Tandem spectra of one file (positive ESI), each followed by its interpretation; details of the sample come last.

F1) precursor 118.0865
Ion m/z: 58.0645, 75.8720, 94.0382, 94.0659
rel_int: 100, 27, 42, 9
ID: The ion is C5H12NO2+. Confidence 1.00. Retention 66 s.
Assigned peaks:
  58.0645 C3H8N+ (loss of C2H4O2)

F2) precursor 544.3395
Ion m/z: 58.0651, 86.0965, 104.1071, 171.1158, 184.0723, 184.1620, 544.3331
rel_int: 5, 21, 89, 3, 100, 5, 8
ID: [M+H]+ of LPC 20:4, C28H50NO7P (rule-based lipid annotation). Retention 78 s.
Assigned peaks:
  544.3331 C28H51NO7P+ (precursor)
  184.0723 C5H15NO4P+
  104.1071 C5H14NO+
  86.0965 C5H12N+
  58.0651 C3H8N+

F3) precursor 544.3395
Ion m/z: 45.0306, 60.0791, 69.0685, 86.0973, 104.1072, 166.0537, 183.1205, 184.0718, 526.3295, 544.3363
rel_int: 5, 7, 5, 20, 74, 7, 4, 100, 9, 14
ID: Lipid: LPC 20:4 (C28H50NO7P, [M+H]+). The chain is known only by its carbons and double bonds. Retention 86 s.
Assigned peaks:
  544.3363 C28H51NO7P+ (precursor)
  526.3295 C28H49NO6P+ (loss of H2O)
  184.0718 C5H15NO4P+
  104.1072 C5H14NO+

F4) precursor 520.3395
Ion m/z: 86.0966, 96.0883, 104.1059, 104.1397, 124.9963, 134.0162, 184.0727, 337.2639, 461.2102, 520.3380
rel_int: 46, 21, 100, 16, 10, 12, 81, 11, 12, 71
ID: Lipid: LPC 18:2 (C26H50NO7P, [M+H]+). Retention 89 s.
Assigned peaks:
  520.3380 C26H51NO7P+ (precursor)
  184.0727 C5H15NO4P+
  104.1059 C5H14NO+
  86.0966 C5H12N+

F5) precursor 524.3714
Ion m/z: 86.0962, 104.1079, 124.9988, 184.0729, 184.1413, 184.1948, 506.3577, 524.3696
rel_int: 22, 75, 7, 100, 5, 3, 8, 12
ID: [M+H]+ of LPC 18:0, C26H54NO7P (rule-based lipid annotation). Retention 133 s.
Assigned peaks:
  524.3696 C26H55NO7P+ (precursor)
  506.3577 C26H53NO6P+ (loss of H2O)
  184.0729 C5H15NO4P+
  124.9988 C2H6O4P+
  86.0962 C5H12N+

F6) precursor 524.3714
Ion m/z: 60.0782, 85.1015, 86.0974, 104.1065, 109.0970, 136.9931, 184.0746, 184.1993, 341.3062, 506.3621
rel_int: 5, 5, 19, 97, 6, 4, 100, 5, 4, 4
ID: [M+H]+ of LPC 18:0, C26H54NO7P; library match, given at the level the spectrum supports. Compound class: lysophosphatidylcholine. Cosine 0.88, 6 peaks. Retention 143 s.
Assigned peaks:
  184.0746 C12H10NO+
  104.1065 C5H14NO+

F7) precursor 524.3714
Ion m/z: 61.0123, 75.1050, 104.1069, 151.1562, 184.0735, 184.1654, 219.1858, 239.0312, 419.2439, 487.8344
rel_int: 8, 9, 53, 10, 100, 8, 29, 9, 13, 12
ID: Lipid: LPC 18:0 (C26H54NO7P, [M+H]+). The spectrum gives chain length, not branching or attachment site. Retention 161 s.
Assigned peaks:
  239.0312 C7H12O7P+
  184.0735 C5H15NO4P+
  104.1069 C5H14NO+

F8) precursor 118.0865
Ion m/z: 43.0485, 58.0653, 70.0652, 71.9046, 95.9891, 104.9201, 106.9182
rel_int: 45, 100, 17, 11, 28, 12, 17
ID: The ion is C5H12NO2+. Confidence 0.97. Retention 185 s.
Assigned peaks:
  70.0652 C4H8N+ (loss of CH4O2)
  58.0653 C3H8N+ (loss of C2H4O2)

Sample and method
Source: Rattus norvegicus
Study design: Rats were fed diets differing in starch type (control amylopectin starch, high-amylose resistant starch, whole grain waxy flour, whole grain high-amylose flour). Plasma metabolites, especially indoles and bile salts that gut microbiota may modify, were profiled by mass spectrometry.
This injection: treatment: whole grain waxy flour control; group: pooled sample per diet group; method: lipidomics CSH MS/MS positive; material: plasma
Project: Metabolomics Workbench ST000343 - GNPS - Modification of metabolites by gut microbiota in response to diet
MassIVE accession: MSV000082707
